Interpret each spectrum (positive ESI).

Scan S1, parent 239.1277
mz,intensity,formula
85.0289,787,C4H5O2+
95.0860,586,C7H11+
97.0652,471,C6H9O+
107.0859,617,C8H11+
109.0650,269,C7H9O+
109.1015,273,C8H13+
121.0651,261,C8H9O+
123.0806,583,C8H11O+
125.0962,999,C8H13O+
133.1013,363,C10H13+
137.0962,959,C9H13O+
139.0754,366,C8H11O2+
153.0908,275,C9H13O2+ loss of C4H6O2
161.0961,468,C11H13O+ loss of C2H6O3
163.0754,416,C10H11O2+ loss of C3H8O2
175.1117,393,C12H15O+ loss of CH2O2 + H2O
179.1066,747,C11H15O2+ loss of C2H4O2
193.1223,339,C12H17O2+ loss of CH2O2
197.1172,269,C11H17O3+ loss of C2H2O
203.1066,329,C13H15O2+ loss of 2 H2O
221.1171,902,C13H17O3+ loss of H2O
239.1280,639,C13H19O4+ precursor
Ion C13H19O4+, likely [M+H]+ of C13H18O4; structure open. Estimated probability 0.96. Elutes at 6.3 min.

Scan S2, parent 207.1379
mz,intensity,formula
81.0705,171,C6H9+
91.0546,120,C7H7+
93.0703,166,C7H9+
95.0860,174,C7H11+
99.0444,315,C5H7O2+
105.0703,442,C8H9+
107.0858,397,C8H11+
119.0857,363,C9H11+ loss of C4H8O2
121.1014,225,C9H13+ loss of C4H6O2
123.0807,227,C8H11O+ loss of C5H8O
131.0856,221,C10H11+ loss of C3H8O2
133.1013,189,C10H13+ loss of C3H6O2
145.1012,160,C11H13+ loss of C2H6O2
147.0804,123,C10H11O+ loss of C3H8O
147.1168,296,C11H15+ loss of C2H4O2
149.0961,805,C10H13O+ loss of C3H6O
161.0961,254,C11H13O+ loss of C2H6O
161.1326,176,C12H17+ loss of CH2O2
165.1273,155,C11H17O+ loss of C2H2O
171.1166,142,C13H15+ loss of 2 H2O
189.1273,207,C13H17O+ loss of H2O
207.1378,999,C13H19O2+ precursor
Ion formula C13H19O2+; adduct and structure open. Estimated probability 1.00. Elutes at 6.2 min.

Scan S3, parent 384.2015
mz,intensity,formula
99.0808,39,
115.0756,68,C6H11O2+
117.0912,999,C6H13O2+
175.1329,359,C9H19O3+
193.1434,36,
233.1746,96,C12H25O4+
251.1852,59,
349.1645,31,
367.2689,266,
Ion C19H30NO7+, likely [M+NH4]+ of C19H26O7; structure open. Estimated probability 0.90. Elutes at 6.2 min.

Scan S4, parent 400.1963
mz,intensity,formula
89.0602,330,C4H9O2+
97.0653,188,C6H9O+
109.1015,163,C8H13+
115.0756,304,C6H11O2+
133.0863,178,C6H13O3+
181.1220,208,C11H17O2+
222.1126,999,C12H16NO3+
255.1382,202,C17H19O2+
259.1335,157,C16H19O3+
273.1486,257,C17H21O3+
301.1435,367,C18H21O4+ loss of CH9NO4
301.1799,185,
319.1539,546,C18H23O5+ loss of CH7NO3
319.1906,208,
329.1389,165,C19H21O5+ loss of H9NO3
329.1748,244,
337.1646,310,C18H25O6+ loss of CH5NO2
347.1487,419,C19H23O6+ loss of 2 H2O + NH3
347.1860,290,
365.1592,822,C19H25O7+ loss of H2O + NH3
365.1972,265,
383.1696,294,C19H27O8+ loss of NH3
Ion formula C19H30NO8+; adduct and structure open. Estimated probability 1.00. Elutes at 6.2 min.

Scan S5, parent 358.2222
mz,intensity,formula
76.0400,449,C2H6NO2+
81.0706,284,C6H9+
93.0704,327,C7H9+
95.0861,350,C7H11+
107.0859,305,C8H11+
109.1015,258,C8H13+
119.0856,269,C9H11+
125.0962,328,C8H13O+
173.1326,410,C13H17+
182.1177,301,C10H16NO2+
189.1124,403,C9H17O4+
191.1432,302,C13H19O+
200.1282,264,C10H18NO3+
228.1231,283,C11H18NO4+
229.1591,285,C16H21O+
247.1691,999,C16H23O2+
265.1797,785,C16H25O3+ loss of C2H7NO3
295.1542,239,C16H23O5+ loss of C2H9NO
305.1384,257,
305.1755,244,C18H25O4+ loss of 2 H2O + NH3
322.2015,878,C18H28NO4+ loss of 2 H2O
323.1491,382,
Ion C18H32NO6+, likely [M+H]+ of C18H31NO6; structure open. Estimated probability 0.86. Elutes at 6.2 min.

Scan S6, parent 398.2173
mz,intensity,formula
103.0756,112,C5H11O2+
115.0757,134,C6H11O2+
117.0912,328,C6H13O2+
131.0704,999,C6H11O3+
175.1328,114,C9H19O3+
243.1384,98,
271.1362,107,
271.1683,129,
285.1491,98,C18H21O3+
299.1283,104,C18H19O4+ loss of C2H13NO3
299.1646,223,C19H23O3+ loss of CH9NO4
317.1385,159,C18H21O5+ loss of C2H11NO2
317.1749,278,C19H25O4+ loss of CH7NO3
327.1598,135,C20H23O4+ loss of H9NO3
335.1492,174,C18H23O6+ loss of C2H9NO
335.1863,121,C19H27O5+ loss of CH5NO2
345.1331,137,
345.1705,357,C20H25O5+ loss of 2 H2O + NH3
363.1432,345,
363.1812,377,C20H27O6+ loss of H2O + NH3
381.1501,228,
381.1929,134,
Ion C20H32NO7+, likely [M+NH4]+ of C20H28O7; structure open. Estimated probability 0.97. Elutes at 6.3 min.

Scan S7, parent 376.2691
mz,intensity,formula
76.0400,850,C2H6NO2+
79.0548,166,C6H7+
81.0705,612,C6H9+
90.0555,170,C3H8NO2+
93.0705,273,C7H9+
95.0860,778,C7H11+
107.0858,284,C8H11+
109.1015,686,C8H13+
121.1013,335,C9H13+
123.1168,204,C9H15+
133.1014,242,C10H13+
135.1168,287,C10H15+
145.1014,180,C11H13+
149.1324,197,C11H17+
159.1169,210,C12H15+
215.1795,386,C16H23+
233.1899,552,C16H25O+
251.2004,999,C16H27O2+
280.2270,370,C17H30NO2+ loss of C2H8O4
308.2220,506,C18H30NO3+ loss of CH8O3
326.2327,730,C18H32NO4+ loss of CH6O2
340.2484,208,C19H34NO4+ loss of 2 H2O
Ion C19H38NO6+, likely [M+H]+ of C19H37NO6; structure open. Class: Carboxylic acids and derivatives. Estimated probability 0.92. Elutes at 6.2 min.

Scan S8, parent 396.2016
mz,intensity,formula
95.0860,159,C7H11+
145.1010,196,C11H13+
157.1012,159,C12H13+
171.1166,150,C13H15+
227.1436,156,C16H19O+
241.1228,150,
255.1372,170,
269.1538,272,C18H21O2+
287.1638,240,C18H23O3+
297.1484,435,C19H21O3+ loss of CH9NO4
301.1434,247,C18H21O4+ loss of C2H9NO3
315.1217,150,
315.1590,698,C19H23O4+ loss of CH7NO3
319.1548,159,C18H23O5+ loss of C2H7NO2
325.1439,156,C20H21O4+ loss of H9NO3
333.1324,205,
333.1699,455,C19H25O5+ loss of CH5NO2
343.1540,622,C20H23O5+ loss of 2 H2O + NH3
361.1267,295,
361.1647,999,C20H25O6+ loss of H2O + NH3
379.1311,304,
379.1773,710,
Ion C20H30NO7+, likely [M+NH4]+ of C20H26O7; structure open. Estimated probability 0.96. Elutes at 6.2 min.

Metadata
Source given for the study: environmental samples
MS platform: Q Exactive
Preparation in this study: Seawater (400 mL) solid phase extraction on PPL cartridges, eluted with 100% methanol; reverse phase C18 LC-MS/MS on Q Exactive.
Run details: extract: solid phase extraction (PPL), methanol elution; material: seawater dissolved organic matter; depth (m): 10; method: C18 reverse phase, Q Exactive; setting: nearshore
Title: DOM samples from Aruba 2019
